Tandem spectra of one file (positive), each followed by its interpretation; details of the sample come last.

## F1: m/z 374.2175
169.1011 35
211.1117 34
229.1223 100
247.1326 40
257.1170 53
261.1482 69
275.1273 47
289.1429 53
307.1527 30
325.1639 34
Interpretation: Likely formula C18H28O7 ([M+NH4]+, ion C18H32NO7+). (p = 1.00). Elutes at 432 s.
Assigned peaks: 169.1011: C13H13+; 211.1117: C15H15O+; 229.1223: C15H17O2+; 247.1326: C15H19O3+; 257.1170: C16H17O3+; 261.1482: C16H21O3+; 275.1273: C16H19O4+; 289.1429: C17H21O4+; 307.1527: C17H23O5+; 325.1639: C17H25O6+

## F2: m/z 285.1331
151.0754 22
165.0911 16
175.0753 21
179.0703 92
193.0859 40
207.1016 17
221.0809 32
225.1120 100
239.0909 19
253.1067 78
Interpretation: Likely formula C14H20O6 ([M+H]+, ion C14H21O6+). (p = 0.99). Elutes at 433 s.
Assigned peaks: 151.0754: C9H11O2+; 165.0911: C10H13O2+; 175.0753: C11H11O2+; 179.0703: C10H11O3+; 193.0859: C11H13O3+; 207.1016: C12H15O3+; 221.0809: C12H13O4+; 225.1120: C12H17O4+; 239.0909: C12H15O5+; 253.1067: C13H17O5+

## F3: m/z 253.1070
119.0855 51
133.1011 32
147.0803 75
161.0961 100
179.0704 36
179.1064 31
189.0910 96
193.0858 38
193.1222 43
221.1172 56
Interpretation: Ion formula C13H17O5+; adduct and structure open. (p = 1.00) Possibly an in-source product of F2. Elutes at 433 s.
Assigned peaks: 119.0855: C9H11+; 133.1011: C10H13+; 147.0803: C10H11O+; 161.0961: C11H13O+; 179.0704: C10H11O3+; 179.1064: C11H15O2+; 189.0910: C12H13O2+; 193.0858: C11H13O3+

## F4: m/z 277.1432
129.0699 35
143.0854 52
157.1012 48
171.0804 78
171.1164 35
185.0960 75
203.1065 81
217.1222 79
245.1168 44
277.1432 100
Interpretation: Ion formula C16H21O4+; adduct and structure open. (p = 1.00). Elutes at 434 s.
Assigned peaks: 129.0699: C10H9+; 143.0854: C11H11+; 157.1012: C12H13+; 171.0804: C12H11O+; 171.1164: C13H15+; 185.0960: C13H13O+; 203.1065: C13H15O2+; 217.1222: C14H17O2+; 245.1168: C15H17O3+; 277.1432: C16H21O4+ precursor

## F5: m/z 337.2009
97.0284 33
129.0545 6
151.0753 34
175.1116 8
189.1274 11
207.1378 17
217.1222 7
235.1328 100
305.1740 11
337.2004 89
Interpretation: Ion formula C19H29O5+; adduct and structure open. (p = 1.00). Elutes at 435 s.
Assigned peaks: 97.0284: C5H5O2+; 129.0545: C6H9O3+; 151.0753: C9H11O2+; 175.1116: C12H15O+; 189.1274: C13H17O+; 207.1378: C13H19O2+; 217.1222: C14H17O2+; 235.1328: C14H19O3+; 305.1740: C18H25O4+; 337.2004: C19H29O5+ precursor

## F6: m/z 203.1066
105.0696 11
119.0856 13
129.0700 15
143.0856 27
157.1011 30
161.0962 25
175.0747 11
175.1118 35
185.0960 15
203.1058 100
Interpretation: Ion formula C13H15O2+; adduct and structure open. (p = 1.00). Elutes at 436 s.
Assigned peaks: 105.0696: C8H9+; 119.0856: C9H11+; 129.0700: C10H9+; 143.0856: C11H11+; 157.1011: C12H13+; 161.0962: C11H13O+; 175.0747: C11H11O2+; 175.1118: C12H15O+; 185.0960: C13H13O+; 203.1058: C13H15O2+ precursor

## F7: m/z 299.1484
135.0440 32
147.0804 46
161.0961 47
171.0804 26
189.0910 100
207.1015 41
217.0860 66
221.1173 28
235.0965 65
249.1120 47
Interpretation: Ion formula C15H23O6+; adduct and structure open. (p = 1.00). Elutes at 436 s.
Assigned peaks: 135.0440: C8H7O2+; 147.0804: C10H11O+; 161.0961: C11H13O+; 171.0804: C12H11O+; 189.0910: C12H13O2+; 207.1015: C12H15O3+; 217.0860: C13H13O3+; 221.1173: C13H17O3+; 235.0965: C13H15O4+; 249.1120: C14H17O4+

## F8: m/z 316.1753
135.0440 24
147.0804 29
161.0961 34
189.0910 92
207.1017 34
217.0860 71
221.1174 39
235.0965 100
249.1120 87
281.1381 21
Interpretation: Likely formula C15H22O6 ([M+NH4]+, ion C15H26NO6+). (p = 0.98). Elutes at 437 s.
Assigned peaks: 135.0440: C8H7O2+; 147.0804: C10H11O+; 161.0961: C11H13O+; 189.0910: C12H13O2+; 207.1017: C12H15O3+; 217.0860: C13H13O3+; 221.1174: C13H17O3+; 235.0965: C13H15O4+; 249.1120: C14H17O4+; 281.1381: C15H21O5+

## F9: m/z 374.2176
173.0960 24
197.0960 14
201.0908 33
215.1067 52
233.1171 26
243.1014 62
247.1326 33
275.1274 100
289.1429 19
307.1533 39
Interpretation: Likely formula C18H28O7 ([M+NH4]+, ion C18H32NO7+). (p = 0.98). Elutes at 439 s.
Assigned peaks: 173.0960: C12H13O+; 197.0960: C14H13O+; 201.0908: C13H13O2+; 243.1014: C15H15O3+; 247.1326: C15H19O3+; 275.1274: C16H19O4+; 289.1429: C17H21O4+; 307.1533: C17H23O5+

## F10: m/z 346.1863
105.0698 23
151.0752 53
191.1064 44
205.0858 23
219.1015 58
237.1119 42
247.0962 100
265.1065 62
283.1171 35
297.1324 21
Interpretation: Likely formula C16H24O7 ([M+NH4]+, ion C16H28NO7+). (p = 0.99). Elutes at 441 s.
Assigned peaks: 105.0698: C8H9+; 151.0752: C9H11O2+; 219.1015: C13H15O3+; 237.1119: C13H17O4+; 247.0962: C14H15O4+; 265.1065: C14H17O5+; 283.1171: C14H19O6+; 297.1324: C15H21O6+

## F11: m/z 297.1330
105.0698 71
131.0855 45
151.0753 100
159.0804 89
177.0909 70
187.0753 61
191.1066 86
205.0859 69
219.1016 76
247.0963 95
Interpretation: Ion formula C15H21O6+; adduct and structure open. (p = 1.00). Elutes at 441 s.
Assigned peaks: 105.0698: C8H9+; 131.0855: C10H11+; 151.0753: C9H11O2+; 159.0804: C11H11O+; 177.0909: C11H13O2+; 187.0753: C12H11O2+; 191.1066: C12H15O2+; 205.0859: C12H13O3+; 219.1016: C13H15O3+; 247.0963: C14H15O4+

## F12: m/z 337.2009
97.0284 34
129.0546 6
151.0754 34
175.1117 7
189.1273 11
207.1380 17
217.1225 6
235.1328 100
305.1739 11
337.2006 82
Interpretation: Ion formula C19H29O5+; adduct and structure open. (p = 1.00). Elutes at 441 s.
Assigned peaks: 97.0284: C5H5O2+; 129.0546: C6H9O3+; 151.0754: C9H11O2+; 175.1117: C12H15O+; 189.1273: C13H17O+; 207.1380: C13H19O2+; 217.1225: C14H17O2+; 235.1328: C14H19O3+; 305.1739: C18H25O4+; 337.2006: C19H29O5+ precursor

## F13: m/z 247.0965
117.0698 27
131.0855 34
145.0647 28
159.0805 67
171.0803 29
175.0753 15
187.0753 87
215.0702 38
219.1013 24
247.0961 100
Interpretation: Ion formula C14H15O4+; adduct and structure open. (p = 1.00). Elutes at 442 s.
Assigned peaks: 117.0698: C9H9+; 131.0855: C10H11+; 145.0647: C10H9O+; 159.0805: C11H11O+; 171.0803: C12H11O+; 175.0753: C11H11O2+; 187.0753: C12H11O2+; 215.0702: C13H11O3+; 219.1013: C13H15O3+; 247.0961: C14H15O4+ precursor

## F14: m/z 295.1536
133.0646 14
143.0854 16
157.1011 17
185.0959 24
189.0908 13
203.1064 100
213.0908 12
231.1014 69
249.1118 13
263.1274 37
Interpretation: Ion formula C16H23O5+; adduct and structure open. (p = 1.00). Elutes at 442 s.
Assigned peaks: 133.0646: C9H9O+; 143.0854: C11H11+; 157.1011: C12H13+; 185.0959: C13H13O+; 189.0908: C12H13O2+; 203.1064: C13H15O2+; 213.0908: C14H13O2+; 231.1014: C14H15O3+; 249.1118: C14H17O4+; 263.1274: C15H19O4+

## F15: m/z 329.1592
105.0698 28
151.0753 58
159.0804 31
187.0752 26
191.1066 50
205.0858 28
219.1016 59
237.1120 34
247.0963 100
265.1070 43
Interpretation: Likely formula C16H24O7 ([M+H]+, ion C16H25O7+). (p = 0.98). Elutes at 442 s.
Assigned peaks: 105.0698: C8H9+; 151.0753: C9H11O2+; 159.0804: C11H11O+; 191.1066: C12H15O2+; 219.1016: C13H15O3+; 237.1120: C13H17O4+; 247.0963: C14H15O4+; 265.1070: C14H17O5+

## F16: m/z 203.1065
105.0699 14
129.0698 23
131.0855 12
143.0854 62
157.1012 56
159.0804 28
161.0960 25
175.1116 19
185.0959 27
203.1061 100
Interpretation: Ion formula C13H15O2+; adduct and structure open. (p = 1.00). Elutes at 443 s.
Assigned peaks: 105.0699: C8H9+; 129.0698: C10H9+; 131.0855: C10H11+; 143.0854: C11H11+; 157.1012: C12H13+; 159.0804: C11H11O+; 161.0960: C11H13O+; 175.1116: C12H15O+; 185.0959: C13H13O+; 203.1061: C13H15O2+ precursor

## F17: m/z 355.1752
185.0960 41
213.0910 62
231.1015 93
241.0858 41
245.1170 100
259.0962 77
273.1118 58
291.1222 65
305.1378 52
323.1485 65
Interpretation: Likely formula C18H26O7 ([M+H]+, ion C18H27O7+). (p = 0.94). Elutes at 444 s.
Assigned peaks: 185.0960: C13H13O+; 241.0858: C15H13O3+; 245.1170: C15H17O3+; 259.0962: C15H15O4+; 273.1118: C16H17O4+; 291.1222: C16H19O5+; 305.1378: C17H21O5+; 323.1485: C17H23O6+

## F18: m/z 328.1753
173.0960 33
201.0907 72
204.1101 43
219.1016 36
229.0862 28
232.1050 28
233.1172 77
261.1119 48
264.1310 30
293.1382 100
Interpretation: Likely formula C16H22O6 ([M+NH4]+, ion C16H26NO6+). (p = 0.99). Elutes at 446 s.
Assigned peaks: 173.0960: C12H13O+; 201.0907: C13H13O2+; 219.1016: C13H15O3+; 229.0862: C14H13O3+; 233.1172: C14H17O3+; 261.1119: C15H17O4+; 293.1382: C16H21O5+
Possible structures for C16H22O6 [M+NH4]+ (probability): trimethyl 6,7-dimethylidenecyclooctane-1,1,4-tricarboxylate, C=C1CC(C(=O)OC)CCC(C(=O)OC)(C(=O)OC)CC1=C: 5%; COC(=O)C1=CCC2(C(=O)OC)CCC(C(C)=O)C2(O)CC1: 5%; something else: 90%

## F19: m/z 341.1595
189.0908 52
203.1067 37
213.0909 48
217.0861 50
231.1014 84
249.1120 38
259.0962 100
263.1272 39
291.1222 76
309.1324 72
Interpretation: Likely formula C17H24O7 ([M+H]+, ion C17H25O7+). (p = 0.97). Elutes at 448 s.
Assigned peaks: 189.0908: C12H13O2+; 203.1067: C13H15O2+; 213.0909: C14H13O2+; 231.1014: C14H15O3+; 249.1120: C14H17O4+; 259.0962: C15H15O4+; 263.1272: C15H19O4+; 291.1222: C16H19O5+; 309.1324: C16H21O6+

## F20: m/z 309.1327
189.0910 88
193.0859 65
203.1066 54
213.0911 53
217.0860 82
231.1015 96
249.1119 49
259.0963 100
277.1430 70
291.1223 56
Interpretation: Ion formula C16H21O6+; adduct and structure open. (p = 1.00). Elutes at 448 s.
Assigned peaks: 189.0910: C12H13O2+; 193.0859: C11H13O3+; 203.1066: C13H15O2+; 213.0911: C14H13O2+; 217.0860: C13H13O3+; 231.1015: C14H15O3+; 249.1119: C14H17O4+; 259.0963: C15H15O4+; 291.1223: C16H19O5+

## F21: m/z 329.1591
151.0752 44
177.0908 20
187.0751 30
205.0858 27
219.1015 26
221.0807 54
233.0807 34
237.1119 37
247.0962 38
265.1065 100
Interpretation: Likely formula C16H24O7 ([M+H]+, ion C16H25O7+). (p = 0.99). Elutes at 449 s.
Assigned peaks: 151.0752: C9H11O2+; 177.0908: C11H13O2+; 219.1015: C13H15O3+; 233.0807: C13H13O4+; 237.1119: C13H17O4+; 247.0962: C14H15O4+; 265.1065: C14H17O5+

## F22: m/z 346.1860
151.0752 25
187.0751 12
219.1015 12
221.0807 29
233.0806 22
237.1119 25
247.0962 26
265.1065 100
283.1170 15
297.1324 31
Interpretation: Likely formula C16H24O7 ([M+NH4]+, ion C16H28NO7+). (p = 0.99). Elutes at 449 s.
Assigned peaks: 151.0752: C9H11O2+; 187.0751: C12H11O2+; 219.1015: C13H15O3+; 233.0806: C13H13O4+; 237.1119: C13H17O4+; 247.0962: C14H15O4+; 265.1065: C14H17O5+; 283.1170: C14H19O6+; 297.1324: C15H21O6+

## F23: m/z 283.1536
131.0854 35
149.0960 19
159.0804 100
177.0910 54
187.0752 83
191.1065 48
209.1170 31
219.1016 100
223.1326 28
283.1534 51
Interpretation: Ion formula C15H23O5+; adduct and structure open. (p = 0.91). Elutes at 450 s.
Assigned peaks: 131.0854: C10H11+; 149.0960: C10H13O+; 177.0910: C11H13O2+; 187.0752: C12H11O2+; 191.1065: C12H15O2+; 209.1170: C12H17O3+; 219.1016: C13H15O3+; 223.1326: C13H19O3+; 283.1534: C15H23O5+ precursor

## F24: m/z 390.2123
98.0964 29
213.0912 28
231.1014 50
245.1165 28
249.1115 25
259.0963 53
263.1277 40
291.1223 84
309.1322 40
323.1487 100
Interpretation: Ion formula C18H32NO8+; adduct and structure open. (p = 0.97). Elutes at 452 s.
Assigned peaks: 213.0912: C14H13O2+; 245.1165: C15H17O3+; 259.0963: C15H15O4+; 263.1277: C15H19O4+; 291.1223: C16H19O5+; 309.1322: C16H21O6+; 323.1487: C17H23O6+

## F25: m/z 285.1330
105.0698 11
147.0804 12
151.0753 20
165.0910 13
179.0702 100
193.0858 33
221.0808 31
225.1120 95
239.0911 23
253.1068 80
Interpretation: Likely formula C14H20O6 ([M+H]+, ion C14H21O6+). (p = 0.99). Elutes at 452 s.
Assigned peaks: 105.0698: C8H9+; 147.0804: C10H11O+; 151.0753: C9H11O2+; 165.0910: C10H13O2+; 179.0702: C10H11O3+; 193.0858: C11H13O3+; 221.0808: C12H13O4+; 225.1120: C12H17O4+; 239.0911: C12H15O5+; 253.1068: C13H17O5+

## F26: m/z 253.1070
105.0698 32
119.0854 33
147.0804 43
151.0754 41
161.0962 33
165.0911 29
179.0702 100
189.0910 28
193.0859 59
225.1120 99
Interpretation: Ion formula C13H17O5+; adduct and structure open. (p = 1.00). Elutes at 453 s.
Assigned peaks: 105.0698: C8H9+; 119.0854: C9H11+; 147.0804: C10H11O+; 151.0754: C9H11O2+; 161.0962: C11H13O+; 165.0911: C10H13O2+; 179.0702: C10H11O3+; 189.0910: C12H13O2+; 193.0859: C11H13O3+; 225.1120: C12H17O4+

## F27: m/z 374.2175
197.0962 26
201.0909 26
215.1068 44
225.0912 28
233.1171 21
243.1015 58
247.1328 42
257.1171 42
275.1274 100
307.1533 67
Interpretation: Likely formula C18H28O7 ([M+NH4]+, ion C18H32NO7+). (p = 0.97). Elutes at 453 s.
Assigned peaks: 197.0962: C14H13O+; 201.0909: C13H13O2+; 243.1015: C15H15O3+; 247.1328: C15H19O3+; 257.1171: C16H17O3+; 275.1274: C16H19O4+; 307.1533: C17H23O5+

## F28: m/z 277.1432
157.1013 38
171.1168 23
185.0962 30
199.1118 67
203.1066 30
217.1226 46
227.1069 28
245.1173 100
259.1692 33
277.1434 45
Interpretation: Ion formula C16H21O4+; adduct and structure open. (p = 1.00). Elutes at 454 s.
Assigned peaks: 157.1013: C12H13+; 171.1168: C13H15+; 185.0962: C13H13O+; 199.1118: C14H15O+; 203.1066: C13H15O2+; 217.1226: C14H17O2+; 227.1069: C15H15O2+; 245.1173: C15H17O3+; 277.1434: C16H21O4+ precursor

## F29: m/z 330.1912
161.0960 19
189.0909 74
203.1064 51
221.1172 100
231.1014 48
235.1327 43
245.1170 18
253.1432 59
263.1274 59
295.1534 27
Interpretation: Likely formula C16H24O6 ([M+NH4]+, ion C16H28NO6+). (p = 1.00). Elutes at 456 s.
Assigned peaks: 161.0960: C11H13O+; 203.1064: C13H15O2+; 221.1172: C13H17O3+; 231.1014: C14H15O3+; 235.1327: C14H19O3+; 245.1170: C15H17O3+; 253.1432: C14H21O4+; 263.1274: C15H19O4+; 295.1534: C16H23O5+

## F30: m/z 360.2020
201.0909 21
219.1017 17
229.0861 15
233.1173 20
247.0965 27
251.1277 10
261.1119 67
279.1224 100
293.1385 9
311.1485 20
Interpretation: Likely formula C17H26O7 ([M+NH4]+, ion C17H30NO7+). (p = 0.98). Elutes at 456 s.
Assigned peaks: 229.0861: C14H13O3+; 233.1173: C14H17O3+; 247.0965: C14H15O4+; 251.1277: C14H19O4+; 261.1119: C15H17O4+; 279.1224: C15H19O5+; 293.1385: C16H21O5+; 311.1485: C16H23O6+

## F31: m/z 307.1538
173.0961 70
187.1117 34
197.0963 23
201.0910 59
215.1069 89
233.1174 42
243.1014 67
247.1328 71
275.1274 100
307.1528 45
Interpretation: Ion formula C17H23O5+; adduct and structure open. (p = 1.00). Elutes at 457 s.
Assigned peaks: 173.0961: C12H13O+; 187.1117: C13H15O+; 197.0963: C14H13O+; 201.0910: C13H13O2+; 215.1069: C14H15O2+; 233.1174: C14H17O3+; 243.1014: C15H15O3+; 247.1328: C15H19O3+; 275.1274: C16H19O4+; 307.1528: C17H23O5+ precursor

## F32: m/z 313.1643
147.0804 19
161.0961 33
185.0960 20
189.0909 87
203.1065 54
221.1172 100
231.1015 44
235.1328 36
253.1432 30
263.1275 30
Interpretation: Ion formula C16H25O6+; adduct and structure open. (p = 1.00). Elutes at 457 s.
Assigned peaks: 147.0804: C10H11O+; 161.0961: C11H13O+; 185.0960: C13H13O+; 203.1065: C13H15O2+; 221.1172: C13H17O3+; 231.1015: C14H15O3+; 235.1328: C14H19O3+; 253.1432: C14H21O4+; 263.1275: C15H19O4+

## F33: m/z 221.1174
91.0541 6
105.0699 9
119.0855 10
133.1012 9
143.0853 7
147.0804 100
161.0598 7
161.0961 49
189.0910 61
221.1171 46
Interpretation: Ion formula C13H17O3+; adduct and structure open. (p = 1.00). Elutes at 458 s.
Assigned peaks: 91.0541: C7H7+; 105.0699: C8H9+; 119.0855: C9H11+; 133.1012: C10H13+; 143.0853: C11H11+; 147.0804: C10H11O+; 161.0598: C10H9O2+; 161.0961: C11H13O+; 189.0910: C12H13O2+; 221.1171: C13H17O3+ precursor

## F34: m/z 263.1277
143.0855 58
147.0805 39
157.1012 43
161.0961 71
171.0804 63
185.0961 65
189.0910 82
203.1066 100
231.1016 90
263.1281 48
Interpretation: Ion formula C15H19O4+; adduct and structure open. (p = 0.99). Elutes at 458 s.
Assigned peaks: 143.0855: C11H11+; 147.0805: C10H11O+; 157.1012: C12H13+; 161.0961: C11H13O+; 171.0804: C12H11O+; 185.0961: C13H13O+; 189.0910: C12H13O2+; 203.1066: C13H15O2+; 231.1016: C14H15O3+; 263.1281: C15H19O4+ precursor

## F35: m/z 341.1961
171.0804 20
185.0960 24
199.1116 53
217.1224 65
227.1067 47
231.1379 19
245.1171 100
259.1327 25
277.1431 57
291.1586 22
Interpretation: Likely formula C18H28O6 ([M+H]+, ion C18H29O6+). (p = 0.98). Elutes at 458 s.
Assigned peaks: 171.0804: C12H11O+; 185.0960: C13H13O+; 227.1067: C15H15O2+; 231.1379: C15H19O2+; 245.1171: C15H17O3+; 259.1327: C16H19O3+; 277.1431: C16H21O4+; 291.1586: C17H23O4+

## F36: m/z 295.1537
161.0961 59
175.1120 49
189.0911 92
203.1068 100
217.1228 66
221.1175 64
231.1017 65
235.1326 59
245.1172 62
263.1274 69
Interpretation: Ion formula C16H23O5+; adduct and structure open. (p = 1.00). Elutes at 459 s.
Assigned peaks: 161.0961: C11H13O+; 175.1120: C12H15O+; 189.0911: C12H13O2+; 203.1068: C13H15O2+; 217.1228: C14H17O2+; 221.1175: C13H17O3+; 231.1017: C14H15O3+; 235.1326: C14H19O3+; 245.1172: C15H17O3+; 263.1274: C15H19O4+

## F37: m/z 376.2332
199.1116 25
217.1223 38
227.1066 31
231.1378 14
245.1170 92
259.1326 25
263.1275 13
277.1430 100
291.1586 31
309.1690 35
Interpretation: Likely formula C18H30O7 ([M+NH4]+, ion C18H34NO7+). (p = 0.97). Elutes at 459 s.
Assigned peaks: 199.1116: C14H15O+; 231.1378: C15H19O2+; 245.1170: C15H17O3+; 259.1326: C16H19O3+; 263.1275: C15H19O4+; 277.1430: C16H21O4+; 291.1586: C17H23O4+; 309.1690: C17H25O5+

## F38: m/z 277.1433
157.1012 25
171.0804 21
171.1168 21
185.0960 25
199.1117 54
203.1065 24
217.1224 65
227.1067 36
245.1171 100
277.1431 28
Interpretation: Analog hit: Psilostachyin B | C=C1C(=O)OC2C1CCC(C)=C1CCC(=O)OC12C | [M+H]+ | delta +14.0157 | +CH2. Likely C16H20O4, observed as [M+H]+. The scaffold is a hypothesis. Co-elutes with F35, which gives this ion as a fragment: possibly formed in the source. Elutes at 459 s.
Assigned peaks: 157.1012: C12H13+; 171.1168: C13H15+; 185.0960: C13H13O+; 199.1117: C14H15O+; 203.1065: C13H15O2+; 217.1224: C14H17O2+; 227.1067: C15H15O2+; 245.1171: C15H17O3+; 277.1431: C16H21O4+ precursor

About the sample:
Source given for the study: environmental samples
Instrument: Q Exactive
Preparation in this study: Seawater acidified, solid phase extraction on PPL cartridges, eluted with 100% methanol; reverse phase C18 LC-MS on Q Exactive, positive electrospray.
Extract: solid phase extraction (PPL), methanol
Method: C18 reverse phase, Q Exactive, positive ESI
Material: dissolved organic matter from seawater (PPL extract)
Title: Lab ETNP 2017 and 2018
Keywords: DOM, marine metabolomes
